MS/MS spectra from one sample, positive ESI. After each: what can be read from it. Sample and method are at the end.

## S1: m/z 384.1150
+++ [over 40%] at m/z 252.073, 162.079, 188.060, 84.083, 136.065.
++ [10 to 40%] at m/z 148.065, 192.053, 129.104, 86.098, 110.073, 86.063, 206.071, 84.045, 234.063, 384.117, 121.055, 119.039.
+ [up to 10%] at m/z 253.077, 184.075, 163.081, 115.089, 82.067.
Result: C14H17N5O8, [M+H]+: S-N6-succinyladenosine or an isomer (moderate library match). O=C(O)CC(Nc1ncnc2c1ncn2C1OC(CO)C(O)C1O)C(=O)O. Retention time: 2.3 min.
Annotated peaks: 206.071 = C13H8N3+ | 252.073 = C9H10N5O4+ | 384.117 = C14H18N5O8+ (precursor)

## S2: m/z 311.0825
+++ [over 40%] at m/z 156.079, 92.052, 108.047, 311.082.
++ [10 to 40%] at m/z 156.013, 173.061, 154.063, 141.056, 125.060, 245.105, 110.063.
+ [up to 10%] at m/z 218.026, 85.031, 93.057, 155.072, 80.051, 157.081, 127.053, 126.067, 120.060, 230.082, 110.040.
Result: Putatively Sulfadimethoxine (C12H14N4O4S, [M+H]+): COc1cc(NS(=O)(=O)c2ccc(N)cc2)nc(OC)n1. Retention time: 2.7 min.
Annotated peaks: 80.051 = C5H6N+ | 92.052 = C3H10NS+ | 108.047 = C3H10NOS+ | 125.060 = C7H9O2+ | 126.067 = C5H8N3O+ | 141.056 = C7H9O3+ | 155.072 = C8H11O3+ | 156.013 = C6H6NO2S+ | 245.105 = C12H13N4O2+ loss of H2O2S | 311.082 = C12H15N4O4S+ (precursor)

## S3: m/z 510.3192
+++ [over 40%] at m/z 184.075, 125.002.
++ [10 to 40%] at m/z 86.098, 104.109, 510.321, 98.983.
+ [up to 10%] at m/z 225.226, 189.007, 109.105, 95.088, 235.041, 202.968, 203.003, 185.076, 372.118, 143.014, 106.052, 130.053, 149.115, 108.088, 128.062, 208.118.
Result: C24H48NO8P, [M+H]+: PC 16:0 or an isomer (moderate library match). Retention time: 3.2 min.
Annotated peaks: 86.098 = C5H12N+ | 98.983 = H4O4P+ | 510.321 = C24H49NO8P+ (precursor)

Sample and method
Source: Mus musculus
Instrument: maXis
Study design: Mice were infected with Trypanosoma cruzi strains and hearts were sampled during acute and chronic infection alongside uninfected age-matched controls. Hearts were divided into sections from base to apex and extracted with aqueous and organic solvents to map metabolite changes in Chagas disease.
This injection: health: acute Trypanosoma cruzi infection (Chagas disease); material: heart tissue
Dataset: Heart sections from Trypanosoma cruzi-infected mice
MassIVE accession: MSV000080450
